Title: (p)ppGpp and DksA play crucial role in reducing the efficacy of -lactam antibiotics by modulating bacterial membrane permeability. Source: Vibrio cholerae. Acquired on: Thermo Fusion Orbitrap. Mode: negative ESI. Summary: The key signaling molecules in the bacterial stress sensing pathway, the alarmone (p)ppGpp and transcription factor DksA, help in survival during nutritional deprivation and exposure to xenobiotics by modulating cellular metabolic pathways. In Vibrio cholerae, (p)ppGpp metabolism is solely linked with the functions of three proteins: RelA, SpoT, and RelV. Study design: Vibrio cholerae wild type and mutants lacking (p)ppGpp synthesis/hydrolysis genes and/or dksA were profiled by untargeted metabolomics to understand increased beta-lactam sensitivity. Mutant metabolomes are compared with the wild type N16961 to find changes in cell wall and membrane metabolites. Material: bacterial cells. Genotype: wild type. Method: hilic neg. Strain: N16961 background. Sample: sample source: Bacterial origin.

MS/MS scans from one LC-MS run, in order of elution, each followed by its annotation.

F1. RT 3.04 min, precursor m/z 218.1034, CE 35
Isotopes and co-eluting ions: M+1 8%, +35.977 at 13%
52.9751 / 6.2, 71.0134 / 13.6 <C3H3O2->, 71.0499 / 35.7 <C4H7O- from *C(C)(C)CO>, 77.9975 / 6.0, 78.0959 / 5.2, 88.0401 / 100.0 <C3H6NO2->, 116.0710 / 5.5 <C5H10NO2->, 146.0764 / 6.8, 146.0819 / 47.0 <C6H12NO3- from *NC(=O)C(O)C(C)(C)CO>, 153.1611 / 6.4, 188.1119 / 9.5, 218.1028 / 10.5 <precursor>
Annotation: [M-H]- of pantothenic acid (C9H17NO5); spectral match. C(CC(=O)O)NC(=O)C(O)C(C)(C)CO A positional isomer or stereoisomer could give the same spectrum. Belongs to Organic oxygen compounds > Organooxygen compounds.

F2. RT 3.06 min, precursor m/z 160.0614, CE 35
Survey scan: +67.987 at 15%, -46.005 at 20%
59.0133 / 100.0 <C2H3O2->, 60.0168 / 62.4, 61.9878 / 85.2, 74.0241 / 66.8 <C2H4NO2- loss of C4H6O2>
Annotation: Composition C6H10NO4-; not identified further.

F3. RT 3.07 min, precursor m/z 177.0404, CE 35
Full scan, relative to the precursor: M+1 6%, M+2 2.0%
59.0135 / 6.2 <C2H3O2- acetate or sugar cross-ring ion>, 87.0084 / 100.0 <C3H3O3- loss of C3H6O3>, 129.0189 / 7.9 <C5H5O4- loss of CH4O2>
Annotation: Neutral formula C6H10O6 ([M-H]-); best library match 2-keto-3-deoxy-d-gluconic acid, SMILES OC(CC(=O)C(=O)O)C(O)CO. (Keto acids and derivatives)

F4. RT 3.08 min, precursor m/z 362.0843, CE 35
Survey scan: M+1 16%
61.9879 / 14.9, 79.9966 / 8.3, 88.0826 / 7.7, 110.8984 / 9.7, 111.0194 / 26.8 <C4H3N2O2->, 140.8298 / 8.5, 154.0253 / 93.6 <C5H4N3O3->, 274.0675 / 100.0 <C9H12N3O7- loss of C3H4O3>, 277.1467 / 7.4, 284.7227 / 7.9, 300.0835 / 25.7 <C11H14N3O7- loss of CH2O3>, 315.2430 / 9.2, 362.0850 / 11.4 <precursor>
Annotation: Composition C12H16N3O10-; not identified further.

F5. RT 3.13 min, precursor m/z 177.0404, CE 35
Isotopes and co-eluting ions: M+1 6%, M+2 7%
57.0341 / 8.1 <C3H5O->, 59.0135 / 9.9 <C2H3O2- acetate or sugar cross-ring ion>, 87.0084 / 100.0 <C3H3O3- loss of C3H6O3>, 129.0187 / 6.1 <C5H5O4- loss of CH4O2>
Annotation: Putatively 2-keto-3-deoxy-d-gluconic acid (C6H10O6, [M-H]-): O=C(O)C(=O)CC(O)C(O)CO. (Organic acids and derivatives > Keto acids and derivatives)

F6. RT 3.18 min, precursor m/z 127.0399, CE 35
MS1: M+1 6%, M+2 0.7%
52.0314 / 10.4, 59.0135 / 100.0 <C2H3O2- loss of C4H4O>, 83.0497 / 30.2 <C5H7O- loss of CO2>, 108.0786 / 10.8
Annotation: Composition C6H7O3-; not identified further.

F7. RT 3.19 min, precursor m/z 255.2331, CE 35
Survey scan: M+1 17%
59.0135 / 20.5 <C2H3O2->, 102.0739 / 1.3, 107.9371 / 1.4, 114.0675 / 1.3, 127.0396 / 1.5, 219.8452 / 11.2, 255.2325 / 100.0 <precursor>
Annotation: Composition C16H31O2-; not identified further.
Structure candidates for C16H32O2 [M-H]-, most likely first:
- tetradecan-2-yl acetate, CCCCCCCCCCCCC(C)OC(C)=O: 0.08
- Tetradecyl acetate, CCCCCCCCCCCCCCOC(C)=O: 0.05
- tetradecan-6-yl acetate, CCCCCCCCC(CCCCC)OC(C)=O: 0.04
- tetradecan-7-yl acetate, CCCCCCCC(CCCCCC)OC(C)=O: 0.04
- not listed: 0.79

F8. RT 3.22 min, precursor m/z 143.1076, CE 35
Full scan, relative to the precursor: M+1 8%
59.0135 / 100.0 <C2H3O2- loss of C6H12>, 143.1073 / 47.2 <precursor>
Annotation: C8H15O2-; most likely C8H16O2 as [M-H]-. No structure assigned.
Structure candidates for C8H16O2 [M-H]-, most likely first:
- Hexyl acetate, CCCCCCOC(C)=O: 0.25
- not listed: 0.75

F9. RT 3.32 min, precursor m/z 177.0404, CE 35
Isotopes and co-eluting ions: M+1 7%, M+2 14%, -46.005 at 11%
59.0133 / 17.7 <C2H3O2->, 63.9445 / 9.5, 87.0084 / 100.0 <C3H3O3- loss of C3H6O3>, 118.0117 / 9.7, 122.1387 / 9.9, 129.0188 / 11.8 <C5H5O4- loss of CH4O2>
Annotation: Composition C6H9O6-; not identified further.

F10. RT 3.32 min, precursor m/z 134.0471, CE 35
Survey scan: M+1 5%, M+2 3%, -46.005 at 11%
92.0248 / 14.1 <C4H2N3- loss of CH2N2>, 107.0358 / 31.1 <C4H3N4- loss of HCN>, 107.9503 / 12.8, 134.0468 / 100.0 <precursor>
Annotation: Composition C5H4N5-; not identified further.

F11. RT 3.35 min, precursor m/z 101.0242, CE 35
57.0342 / 10.8 <C3H5O- loss of CO2>, 59.0135 / 100.0 <C2H3O2- loss of C2H2O>, 60.0168 / 7.0, 64.0696 / 5.9, 66.9590 / 5.4, 68.9521 / 5.9
Annotation: Composition C4H5O3-; not identified further.

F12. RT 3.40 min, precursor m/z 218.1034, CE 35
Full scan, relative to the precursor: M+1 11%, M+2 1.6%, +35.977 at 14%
59.0135 / 12.5 <C2H3O2- acetate or sugar cross-ring ion>, 67.8842 / 11.1, 71.0135 / 13.6 <C3H3O2->, 71.0497 / 23.3 <C4H7O- from *C(C)(C)CO>, 85.0235 / 9.5, 88.0400 / 100.0 <C3H6NO2->, 121.8652 / 10.9, 146.0819 / 50.0 <C6H12NO3- from *NC(=O)C(O)C(C)(C)CO>, 154.9557 / 9.6
Annotation: [M-H]-, C9H17NO5, OC(C(=O)NCCC(=O)O)C(C)(C)CO, pantothenic acid [level 2]. Compound class: Organooxygen compounds.
